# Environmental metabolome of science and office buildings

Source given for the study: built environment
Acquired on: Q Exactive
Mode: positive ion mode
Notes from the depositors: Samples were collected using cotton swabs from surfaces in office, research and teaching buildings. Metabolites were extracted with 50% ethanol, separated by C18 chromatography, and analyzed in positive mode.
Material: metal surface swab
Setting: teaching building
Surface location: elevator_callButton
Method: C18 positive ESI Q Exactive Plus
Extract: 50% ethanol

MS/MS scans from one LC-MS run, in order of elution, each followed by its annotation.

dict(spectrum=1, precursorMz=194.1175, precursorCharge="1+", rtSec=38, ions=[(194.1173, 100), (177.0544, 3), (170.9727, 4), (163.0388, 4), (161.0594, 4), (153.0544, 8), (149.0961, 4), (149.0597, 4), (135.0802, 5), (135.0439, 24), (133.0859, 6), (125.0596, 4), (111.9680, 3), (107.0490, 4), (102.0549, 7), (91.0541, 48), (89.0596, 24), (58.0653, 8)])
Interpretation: Composition C11H16NO2+; not identified further.
Peak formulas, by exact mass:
- 58.0653 C3H8N+
- 91.0541 C7H7+
- 102.0549 C4H8NO2+
- 107.0490 C7H7O+
- 125.0596 C7H9O2+
- 135.0439 C8H7O2+
- 135.0802 C9H11O+
- 149.0597 C9H9O2+
- 149.0961 C10H13O+
- 194.1173 C11H16NO2+ (precursor)

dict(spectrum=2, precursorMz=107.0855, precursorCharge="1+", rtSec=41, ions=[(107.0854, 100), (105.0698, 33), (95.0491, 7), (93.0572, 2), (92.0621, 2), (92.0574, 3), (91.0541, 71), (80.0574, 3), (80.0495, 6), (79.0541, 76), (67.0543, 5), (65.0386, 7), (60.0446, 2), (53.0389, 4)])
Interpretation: Composition C8H11+; not identified further. Possibly formed in the source.
Peak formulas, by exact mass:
- 53.0389 C4H5+
- 65.0386 C5H5+
- 67.0543 C5H7+
- 79.0541 C6H7+
- 91.0541 C7H7+
- 107.0854 C8H11+ (precursor)

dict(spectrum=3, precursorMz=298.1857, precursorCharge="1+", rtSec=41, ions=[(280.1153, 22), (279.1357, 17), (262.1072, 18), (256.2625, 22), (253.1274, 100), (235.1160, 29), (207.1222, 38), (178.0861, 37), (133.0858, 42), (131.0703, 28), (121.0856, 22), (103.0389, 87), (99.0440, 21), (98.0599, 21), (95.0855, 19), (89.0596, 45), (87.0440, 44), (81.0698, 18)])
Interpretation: Composition C12H28NO7+; not identified further.
Peak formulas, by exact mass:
- 81.0698 C6H9+
- 87.0440 C4H7O2+
- 89.0596 C4H9O2+
- 95.0855 C7H11+
- 99.0440 C5H7O2+
- 103.0389 C4H7O3+
- 121.0856 C5H13O3+
- 131.0703 C6H11O3+
- 133.0858 C6H13O3+
- 207.1222 C9H19O5+
- 253.1274 C10H21O7+

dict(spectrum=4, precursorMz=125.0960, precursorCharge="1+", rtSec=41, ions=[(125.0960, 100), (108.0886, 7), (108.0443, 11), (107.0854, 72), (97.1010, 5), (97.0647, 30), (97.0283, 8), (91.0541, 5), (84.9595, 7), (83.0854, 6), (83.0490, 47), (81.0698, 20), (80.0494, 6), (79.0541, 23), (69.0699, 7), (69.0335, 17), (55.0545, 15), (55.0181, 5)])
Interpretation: Composition C8H13O+; not identified further. Possibly formed in the source.
Peak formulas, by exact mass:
- 55.0181 C3H3O+
- 55.0545 C4H7+
- 69.0335 C4H5O+
- 69.0699 C5H9+
- 79.0541 C6H7+
- 81.0698 C6H9+
- 83.0490 C5H7O+
- 83.0854 C6H11+
- 91.0541 C7H7+
- 97.0647 C6H9O+
- 97.1010 C7H13+
- 107.0854 C8H11+
- 125.0960 C8H13O+ (precursor)

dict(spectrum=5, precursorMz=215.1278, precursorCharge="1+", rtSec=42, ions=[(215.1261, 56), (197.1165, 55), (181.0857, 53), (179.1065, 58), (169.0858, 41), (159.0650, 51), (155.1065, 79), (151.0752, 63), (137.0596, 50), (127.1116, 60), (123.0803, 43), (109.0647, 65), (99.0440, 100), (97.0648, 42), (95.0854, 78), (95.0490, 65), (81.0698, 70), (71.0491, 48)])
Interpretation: Composition C11H19O4+; not identified further.
Peak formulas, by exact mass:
- 71.0491 C4H7O+
- 81.0698 C6H9+
- 95.0490 C6H7O+
- 95.0854 C7H11+
- 97.0648 C6H9O+
- 99.0440 C5H7O2+
- 109.0647 C7H9O+
- 123.0803 C8H11O+
- 127.1116 C8H15O+
- 137.0596 C8H9O2+
- 151.0752 C9H11O2+
- 155.1065 C9H15O2+
- 159.0650 C7H11O4+
- 169.0858 C9H13O3+
- 179.1065 C11H15O2+
- 181.0857 C10H13O3+
- 197.1165 C11H17O3+
- 215.1261 C11H19O4+ (precursor)

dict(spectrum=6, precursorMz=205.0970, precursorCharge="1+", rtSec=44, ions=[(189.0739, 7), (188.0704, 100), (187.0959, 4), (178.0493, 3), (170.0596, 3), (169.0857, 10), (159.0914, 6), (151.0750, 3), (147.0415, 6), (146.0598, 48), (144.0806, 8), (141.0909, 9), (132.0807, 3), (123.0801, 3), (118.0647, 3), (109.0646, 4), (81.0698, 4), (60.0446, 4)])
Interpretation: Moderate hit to Tryptophan, NC(Cc1c[nH]c2ccccc12)C(=O)O; C11H12N2O2 as [M+H]+. The formula is firmer than the structure. Alternative with the same formula: O=C(O)CNCc1c[nH]c2ccccc12. Belongs to Organoheterocyclic compounds / Indoles and derivatives.
Peak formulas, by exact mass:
- 118.0647 C8H8N+
- 132.0807 C9H10N+
- 144.0806 C10H10N+
- 146.0598 C9H8NO+
- 159.0914 C10H11N2+
- 170.0596 C11H8NO+
- 188.0704 C11H10NO2+

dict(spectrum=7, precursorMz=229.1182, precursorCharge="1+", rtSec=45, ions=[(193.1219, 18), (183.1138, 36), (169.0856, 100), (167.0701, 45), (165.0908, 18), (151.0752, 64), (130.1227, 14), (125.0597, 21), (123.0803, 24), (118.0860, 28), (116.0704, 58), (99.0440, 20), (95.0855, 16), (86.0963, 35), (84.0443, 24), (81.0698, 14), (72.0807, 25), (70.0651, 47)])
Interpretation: C10H17N2O4+; most likely C10H16N2O4 as [M+H]+. No structure assigned.
Peak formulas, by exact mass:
- 70.0651 C4H8N+
- 72.0807 C4H10N+
- 81.0698 C6H9+
- 84.0443 C4H6NO+
- 86.0963 C5H12N+
- 95.0855 C7H11+
- 99.0440 C5H7O2+
- 116.0704 C5H10NO2+
- 118.0860 C5H12NO2+
- 123.0803 C8H11O+
- 125.0597 C7H9O2+
- 130.1227 C7H16NO+
- 151.0752 C9H11O2+
- 167.0701 C9H11O3+
- 169.0856 C9H13O3+

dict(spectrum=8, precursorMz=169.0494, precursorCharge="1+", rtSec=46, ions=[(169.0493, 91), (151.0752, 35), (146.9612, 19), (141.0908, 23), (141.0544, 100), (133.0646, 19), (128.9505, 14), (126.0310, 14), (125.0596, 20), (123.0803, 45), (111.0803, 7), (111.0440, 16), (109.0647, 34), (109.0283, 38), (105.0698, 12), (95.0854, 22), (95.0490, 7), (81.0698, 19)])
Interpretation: C8H9O4+; most likely C8H8O4 as [M+H]+. No structure assigned.
Peak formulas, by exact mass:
- 81.0698 C6H9+
- 95.0490 C6H7O+
- 109.0283 C6H5O2+
- 111.0440 C6H7O2+
- 125.0596 C7H9O2+
- 126.0310 C6H6O3+•
- 141.0544 C7H9O3+
- 169.0493 C8H9O4+ (precursor)
Structure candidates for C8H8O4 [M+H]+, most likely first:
- 2,6-Dimethoxyquinone, COC1=CC(=O)C=C(OC)C1=O, p=0.18
- 2,5-Dimethoxy-1,4-benzoquinone, COC1=CC(=O)C(OC)=CC1=O, p=0.14
- 4,5-dimethoxycyclohexa-3,5-diene-1,2-dione, COC1=CC(=O)C(=O)C=C1OC, p=0.05
- 3,5-dimethoxycyclohexa-3,5-diene-1,2-dione, COC1=CC(=O)C(=O)C(OC)=C1, p=0.04
- none of these, p=0.59

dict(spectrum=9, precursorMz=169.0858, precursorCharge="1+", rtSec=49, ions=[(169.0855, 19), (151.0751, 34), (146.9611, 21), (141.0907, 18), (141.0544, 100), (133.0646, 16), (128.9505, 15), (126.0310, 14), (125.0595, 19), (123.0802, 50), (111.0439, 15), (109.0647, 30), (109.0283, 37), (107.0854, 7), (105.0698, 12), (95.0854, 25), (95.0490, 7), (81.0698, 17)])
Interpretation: Composition C9H13O3+; not identified further.
Peak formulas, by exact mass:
- 81.0698 C6H9+
- 95.0490 C6H7O+
- 95.0854 C7H11+
- 105.0698 C8H9+
- 107.0854 C8H11+
- 109.0283 C6H5O2+
- 109.0647 C7H9O+
- 111.0439 C6H7O2+
- 123.0802 C8H11O+
- 125.0595 C7H9O2+
- 126.0310 C6H6O3+•
- 133.0646 C9H9O+
- 141.0544 C7H9O3+
- 141.0907 C8H13O2+
- 151.0751 C9H11O2+
- 169.0855 C9H13O3+ (precursor)

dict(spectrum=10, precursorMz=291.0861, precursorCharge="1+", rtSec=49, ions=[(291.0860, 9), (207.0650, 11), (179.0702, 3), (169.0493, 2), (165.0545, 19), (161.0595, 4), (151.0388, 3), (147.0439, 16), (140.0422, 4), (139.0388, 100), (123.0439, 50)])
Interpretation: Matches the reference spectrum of epicatechin. Formula C15H14O6, ion [M+H]+, structure Oc1cc(O)c2c(c1)OC(c1ccc(O)c(O)c1)C(O)C2. Ambiguous: 3`,4,4`,5,7-Pentahydroxyflavan (Oc1cc(O)c2c(c1)OC(c1ccc(O)c(O)c1)CC2O) fits too. Belongs to Phenylpropanoids and polyketides > Flavonoids.
Peak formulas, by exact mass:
- 123.0439 C7H7O2+
- 139.0388 C7H7O3+
- 147.0439 C9H7O2+
- 151.0388 C8H7O3+
- 161.0595 C10H9O2+
- 165.0545 C9H9O3+
- 169.0493 C8H9O4+
- 179.0702 C10H11O3+
- 207.0650 C11H11O4+
- 291.0860 C15H15O6+ (precursor)

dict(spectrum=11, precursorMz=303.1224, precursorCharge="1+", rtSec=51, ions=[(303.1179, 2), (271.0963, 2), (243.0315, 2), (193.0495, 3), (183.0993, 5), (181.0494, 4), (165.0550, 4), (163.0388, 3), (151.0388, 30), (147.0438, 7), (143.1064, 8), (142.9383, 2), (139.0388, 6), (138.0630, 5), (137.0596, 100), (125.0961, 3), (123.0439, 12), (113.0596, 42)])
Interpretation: C17H19O5+; most likely C17H18O5 as [M+H]+. No structure assigned.
Peak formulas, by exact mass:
- 113.0596 C6H9O2+
- 123.0439 C7H7O2+
- 137.0596 C8H9O2+
- 139.0388 C7H7O3+
- 147.0438 C9H7O2+
- 151.0388 C8H7O3+
- 165.0550 C9H9O3+

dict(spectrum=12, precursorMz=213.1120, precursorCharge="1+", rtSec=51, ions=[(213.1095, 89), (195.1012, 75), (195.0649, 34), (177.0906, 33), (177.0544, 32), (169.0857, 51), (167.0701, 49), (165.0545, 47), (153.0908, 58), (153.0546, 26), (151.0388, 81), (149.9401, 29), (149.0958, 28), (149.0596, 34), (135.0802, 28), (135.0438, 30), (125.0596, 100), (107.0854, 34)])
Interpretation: No annotation.

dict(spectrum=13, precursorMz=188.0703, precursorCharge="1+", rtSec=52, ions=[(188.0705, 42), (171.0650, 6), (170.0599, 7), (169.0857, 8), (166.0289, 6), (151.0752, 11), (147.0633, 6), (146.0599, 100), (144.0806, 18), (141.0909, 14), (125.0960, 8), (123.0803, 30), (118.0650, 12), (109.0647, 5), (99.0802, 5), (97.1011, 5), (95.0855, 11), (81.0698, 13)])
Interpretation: Composition C11H10NO2+; not identified further.
Peak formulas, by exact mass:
- 118.0650 C8H8N+
- 144.0806 C10H10N+
- 146.0599 C9H8NO+
- 170.0599 C11H8NO+
- 188.0705 C11H10NO2+ (precursor)

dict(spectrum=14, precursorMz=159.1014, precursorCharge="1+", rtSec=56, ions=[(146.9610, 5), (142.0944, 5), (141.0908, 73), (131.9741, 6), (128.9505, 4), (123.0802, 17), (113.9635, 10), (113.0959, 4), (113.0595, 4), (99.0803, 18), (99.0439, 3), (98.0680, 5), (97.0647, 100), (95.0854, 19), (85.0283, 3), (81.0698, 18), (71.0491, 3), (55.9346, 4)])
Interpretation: C8H15O3+; most likely C8H14O3 as [M+H]+. No structure assigned.
Peak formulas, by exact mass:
- 81.0698 C6H9+
- 95.0854 C7H11+
- 97.0647 C6H9O+
- 99.0803 C6H11O+
- 123.0802 C8H11O+
- 141.0908 C8H13O2+

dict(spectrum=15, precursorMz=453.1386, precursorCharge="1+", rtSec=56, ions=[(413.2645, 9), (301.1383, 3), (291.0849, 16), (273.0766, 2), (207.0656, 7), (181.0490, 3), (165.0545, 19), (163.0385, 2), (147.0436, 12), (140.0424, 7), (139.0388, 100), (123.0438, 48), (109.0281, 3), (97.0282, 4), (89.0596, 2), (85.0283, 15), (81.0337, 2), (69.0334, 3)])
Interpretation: C21H25O11+; most likely C21H24O11 as [M+H]+. No structure assigned. Class: Flavonoids.
Peak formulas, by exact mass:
- 85.0283 C4H5O2+
- 123.0438 C7H7O2+
- 139.0388 C7H7O3+
- 147.0436 C9H7O2+
- 165.0545 C9H9O3+
- 207.0656 C11H11O4+
Structure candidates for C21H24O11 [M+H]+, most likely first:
- Catechin 7-O-glucopyranoside, OCC1OC(Oc2cc(O)c3c(c2)OC(c2ccc(O)c(O)c2)C(O)C3)C(O)C(O)C1O, p=0.50
- Catechin-5-O-glucoside, OCC1OC(Oc2cc(O)cc3c2CC(O)C(c2ccc(O)c(O)c2)O3)C(O)C(O)C1O, p=0.17
- Catechin 4'-O-glucopyranoside, OCC1OC(Oc2ccc(C3Oc4cc(O)cc(O)c4CC3O)cc2O)C(O)C(O)C1O, p=0.07
- Catechin 3'-glucoside, OCC1OC(Oc2cc(C3Oc4cc(O)cc(O)c4CC3O)ccc2O)C(O)C(O)C1O, p=0.05
- none of these, p=0.21

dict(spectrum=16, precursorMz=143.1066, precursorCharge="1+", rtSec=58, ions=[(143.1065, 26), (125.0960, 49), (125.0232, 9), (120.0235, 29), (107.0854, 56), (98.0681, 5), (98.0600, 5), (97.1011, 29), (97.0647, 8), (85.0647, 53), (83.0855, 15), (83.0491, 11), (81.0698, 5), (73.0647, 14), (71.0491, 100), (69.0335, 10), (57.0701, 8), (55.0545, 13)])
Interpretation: Composition C8H15O2+; not identified further.
Peak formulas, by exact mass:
- 55.0545 C4H7+
- 57.0701 C4H9+
- 69.0335 C4H5O+
- 71.0491 C4H7O+
- 73.0647 C4H9O+
- 81.0698 C6H9+
- 83.0491 C5H7O+
- 83.0855 C6H11+
- 85.0647 C5H9O+
- 97.0647 C6H9O+
- 97.1011 C7H13+
- 107.0854 C8H11+
- 125.0960 C8H13O+
- 143.1065 C8H15O2+ (precursor)

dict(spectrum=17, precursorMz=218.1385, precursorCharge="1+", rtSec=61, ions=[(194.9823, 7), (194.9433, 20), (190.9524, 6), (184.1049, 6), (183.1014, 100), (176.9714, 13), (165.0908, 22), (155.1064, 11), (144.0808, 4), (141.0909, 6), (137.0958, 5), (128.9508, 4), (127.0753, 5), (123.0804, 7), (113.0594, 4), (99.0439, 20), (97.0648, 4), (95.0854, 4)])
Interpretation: Composition C10H20NO4+; not identified further.
Peak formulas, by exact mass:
- 99.0439 C5H7O2+
- 123.0804 C8H11O+
- 127.0753 C7H11O2+
- 137.0958 C9H13O+
- 141.0909 C8H13O2+
- 155.1064 C9H15O2+
- 165.0908 C10H13O2+
- 183.1014 C10H15O3+

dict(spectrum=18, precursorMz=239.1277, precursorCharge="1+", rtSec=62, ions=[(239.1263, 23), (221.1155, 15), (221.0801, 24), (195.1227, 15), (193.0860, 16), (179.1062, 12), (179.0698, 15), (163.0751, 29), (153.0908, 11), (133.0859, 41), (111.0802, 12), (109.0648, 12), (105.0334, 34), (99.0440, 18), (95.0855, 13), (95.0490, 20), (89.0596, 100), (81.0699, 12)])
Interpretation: Tentative composition C13H19O4+.
Peak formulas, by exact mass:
- 81.0699 C6H9+
- 89.0596 C4H9O2+
- 95.0490 C6H7O+
- 95.0855 C7H11+
- 99.0440 C5H7O2+
- 105.0334 C7H5O+
- 109.0648 C7H9O+
- 111.0802 C7H11O+
- 133.0859 C6H13O3+
- 153.0908 C9H13O2+
- 163.0751 C10H11O2+
- 179.0698 C10H11O3+
- 179.1062 C11H15O2+
- 193.0860 C11H13O3+
- 239.1263 C13H19O4+ (precursor)

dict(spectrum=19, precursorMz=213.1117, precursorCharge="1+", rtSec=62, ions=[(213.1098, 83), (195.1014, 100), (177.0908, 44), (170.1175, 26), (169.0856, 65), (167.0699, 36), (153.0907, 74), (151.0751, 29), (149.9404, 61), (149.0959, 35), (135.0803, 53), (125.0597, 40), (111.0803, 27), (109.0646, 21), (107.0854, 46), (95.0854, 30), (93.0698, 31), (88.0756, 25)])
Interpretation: No annotation.

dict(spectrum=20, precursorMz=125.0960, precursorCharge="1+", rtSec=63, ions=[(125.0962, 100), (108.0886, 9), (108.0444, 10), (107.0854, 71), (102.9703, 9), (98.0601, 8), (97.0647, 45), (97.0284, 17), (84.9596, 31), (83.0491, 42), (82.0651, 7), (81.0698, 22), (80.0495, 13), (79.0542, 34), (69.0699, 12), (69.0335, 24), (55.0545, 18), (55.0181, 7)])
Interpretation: Composition C8H13O+; not identified further.
Peak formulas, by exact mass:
- 55.0181 C3H3O+
- 55.0545 C4H7+
- 69.0335 C4H5O+
- 69.0699 C5H9+
- 79.0542 C6H7+
- 81.0698 C6H9+
- 83.0491 C5H7O+
- 97.0647 C6H9O+
- 107.0854 C8H11+
- 125.0962 C8H13O+ (precursor)

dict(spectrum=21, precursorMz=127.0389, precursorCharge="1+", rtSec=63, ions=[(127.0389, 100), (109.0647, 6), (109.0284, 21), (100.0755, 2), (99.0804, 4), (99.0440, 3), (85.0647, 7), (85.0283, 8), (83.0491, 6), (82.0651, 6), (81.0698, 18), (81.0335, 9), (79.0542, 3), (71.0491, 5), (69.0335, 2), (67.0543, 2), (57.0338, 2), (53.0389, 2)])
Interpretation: Composition C6H7O3+; not identified further.
Peak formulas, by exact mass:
- 53.0389 C4H5+
- 57.0338 C3H5O+
- 69.0335 C4H5O+
- 71.0491 C4H7O+
- 81.0335 C5H5O+
- 83.0491 C5H7O+
- 85.0283 C4H5O2+
- 99.0440 C5H7O2+
- 109.0284 C6H5O2+
- 127.0389 C6H7O3+ (precursor)

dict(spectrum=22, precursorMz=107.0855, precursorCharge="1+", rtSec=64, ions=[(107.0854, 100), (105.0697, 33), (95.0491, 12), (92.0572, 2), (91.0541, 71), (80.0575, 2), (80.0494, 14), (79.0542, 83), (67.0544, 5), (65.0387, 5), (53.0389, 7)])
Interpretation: Composition C8H11+; not identified further. Possibly formed in the source. Possibly an in-source product of 19.
Peak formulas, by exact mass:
- 53.0389 C4H5+
- 65.0387 C5H5+
- 67.0544 C5H7+
- 79.0542 C6H7+
- 91.0541 C7H7+
- 107.0854 C8H11+ (precursor)

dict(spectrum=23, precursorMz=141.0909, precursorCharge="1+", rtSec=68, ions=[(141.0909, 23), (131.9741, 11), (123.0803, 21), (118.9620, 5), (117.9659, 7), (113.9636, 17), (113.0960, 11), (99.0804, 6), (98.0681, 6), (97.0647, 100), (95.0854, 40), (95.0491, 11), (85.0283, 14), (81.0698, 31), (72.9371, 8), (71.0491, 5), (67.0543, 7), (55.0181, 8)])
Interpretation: Composition C8H13O2+; not identified further.
Peak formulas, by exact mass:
- 55.0181 C3H3O+
- 67.0543 C5H7+
- 71.0491 C4H7O+
- 81.0698 C6H9+
- 85.0283 C4H5O2+
- 95.0491 C6H7O+
- 95.0854 C7H11+
- 97.0647 C6H9O+
- 99.0804 C6H11O+
- 113.0960 C7H13O+
- 123.0803 C8H11O+
- 141.0909 C8H13O2+ (precursor)

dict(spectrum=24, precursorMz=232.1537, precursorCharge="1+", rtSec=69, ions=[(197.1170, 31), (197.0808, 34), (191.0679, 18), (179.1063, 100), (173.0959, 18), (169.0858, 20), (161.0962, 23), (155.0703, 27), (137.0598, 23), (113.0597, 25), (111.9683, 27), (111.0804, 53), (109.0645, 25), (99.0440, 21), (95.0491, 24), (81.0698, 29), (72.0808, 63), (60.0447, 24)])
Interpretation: Composition C11H22NO4+; not identified further.
Peak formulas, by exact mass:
- 81.0698 C6H9+
- 95.0491 C6H7O+
- 99.0440 C5H7O2+
- 109.0645 C7H9O+
- 111.0804 C7H11O+
- 113.0597 C6H9O2+
- 137.0598 C8H9O2+
- 155.0703 C8H11O3+
- 161.0962 C11H13O+
- 169.0858 C9H13O3+
- 179.1063 C11H15O2+
- 197.1170 C11H17O3+

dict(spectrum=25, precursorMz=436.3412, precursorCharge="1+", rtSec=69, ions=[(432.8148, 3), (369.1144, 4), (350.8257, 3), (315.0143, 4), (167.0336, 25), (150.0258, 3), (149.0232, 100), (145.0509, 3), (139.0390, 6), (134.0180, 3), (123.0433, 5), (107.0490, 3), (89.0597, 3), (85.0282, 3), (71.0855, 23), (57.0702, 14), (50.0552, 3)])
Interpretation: C26H46NO4+; most likely C26H42O4 as [M+NH4]+. No structure assigned. Class: Benzene and substituted derivatives.
Peak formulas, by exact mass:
- 57.0702 C4H9+
- 71.0855 C5H11+
- 123.0433 C7H7O2+
- 139.0390 C7H7O3+
- 149.0232 C8H5O3+
- 167.0336 C8H7O4+
Structure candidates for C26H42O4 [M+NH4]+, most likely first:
- Dinonyl phthalate, CCCCCCCCCOC(=O)c1ccccc1C(=O)OCCCCCCCCC, p=0.11
- Octyl decyl phthalate, CCCCCCCCCCOC(=O)c1ccccc1C(=O)OCCCCCCCC, p=0.05
- 1-O-heptyl 2-O-undecyl benzene-1,2-dicarboxylate, CCCCCCCCCCCOC(=O)c1ccccc1C(=O)OCCCCCCC, p=0.04
- bis(2-ethylheptyl) benzene-1,2-dicarboxylate, CCCCCC(CC)COC(=O)c1ccccc1C(=O)OCC(CC)CCCCC, p=0.03
- none of these, p=0.77

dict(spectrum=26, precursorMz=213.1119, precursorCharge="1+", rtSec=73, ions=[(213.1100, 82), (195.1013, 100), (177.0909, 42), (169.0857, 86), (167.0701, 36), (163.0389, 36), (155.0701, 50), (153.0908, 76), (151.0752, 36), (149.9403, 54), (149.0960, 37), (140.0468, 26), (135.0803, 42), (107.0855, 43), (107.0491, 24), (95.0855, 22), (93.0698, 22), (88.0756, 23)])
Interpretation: Unknown.

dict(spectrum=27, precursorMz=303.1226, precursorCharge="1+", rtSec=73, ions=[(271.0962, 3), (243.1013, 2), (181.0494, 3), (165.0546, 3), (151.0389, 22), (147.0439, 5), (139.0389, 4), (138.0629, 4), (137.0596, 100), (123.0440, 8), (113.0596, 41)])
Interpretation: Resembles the [M+H]+ spectrum of 5-[6-(3-hydroxy-4-methoxyphenyl)-1,3,3a,4,6,6a-hexahydrofuro[3,4-c]furan-3-yl]-2-methoxyphenol (COc1ccc(C2OCC3C(c4ccc(OC)c(O)c4)OCC23)cc1O, m/z 359.1489); the precursor differs by -C3H4O. Formula C17H18O5, [M+H]+. The formula is firmer than the structure.
Peak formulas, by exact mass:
- 137.0596 C8H9O2+
- 139.0389 C7H7O3+
- 147.0439 C9H7O2+
- 151.0389 C8H7O3+
- 271.0962 C16H15O4+

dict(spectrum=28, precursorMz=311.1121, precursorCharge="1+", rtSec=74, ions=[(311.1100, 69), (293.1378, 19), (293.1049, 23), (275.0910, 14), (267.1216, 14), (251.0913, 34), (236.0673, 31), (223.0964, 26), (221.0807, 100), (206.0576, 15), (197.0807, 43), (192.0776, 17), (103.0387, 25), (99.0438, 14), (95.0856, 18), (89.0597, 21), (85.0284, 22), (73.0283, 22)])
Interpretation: Formula C15H18O7 ([M+H]+), rings plus double bonds: 7. No structure assigned.
Peak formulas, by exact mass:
- 73.0283 C3H5O2+
- 85.0284 C4H5O2+
- 89.0597 C4H9O2+
- 95.0856 C7H11+
- 99.0438 C5H7O2+
- 103.0387 C4H7O3+
- 192.0776 C11H12O3+•
- 197.0807 C10H13O4+
- 206.0576 C11H10O4+•
- 221.0807 C12H13O4+
- 223.0964 C12H15O4+
- 236.0673 C12H12O5+•
- 251.0913 C13H15O5+
- 267.1216 C14H19O5+
- 275.0910 C15H15O5+
- 311.1100 C15H19O7+ (precursor)

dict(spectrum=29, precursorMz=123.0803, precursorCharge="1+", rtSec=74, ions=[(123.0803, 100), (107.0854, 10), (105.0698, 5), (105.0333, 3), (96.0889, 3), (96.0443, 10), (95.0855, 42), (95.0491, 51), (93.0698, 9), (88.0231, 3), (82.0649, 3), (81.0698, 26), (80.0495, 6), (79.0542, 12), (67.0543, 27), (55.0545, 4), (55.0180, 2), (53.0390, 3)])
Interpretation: Composition C8H11O+; not identified further.
Peak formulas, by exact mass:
- 53.0390 C4H5+
- 55.0180 C3H3O+
- 55.0545 C4H7+
- 67.0543 C5H7+
- 79.0542 C6H7+
- 81.0698 C6H9+
- 93.0698 C7H9+
- 95.0491 C6H7O+
- 95.0855 C7H11+
- 105.0698 C8H9+
- 123.0803 C8H11O+ (precursor)
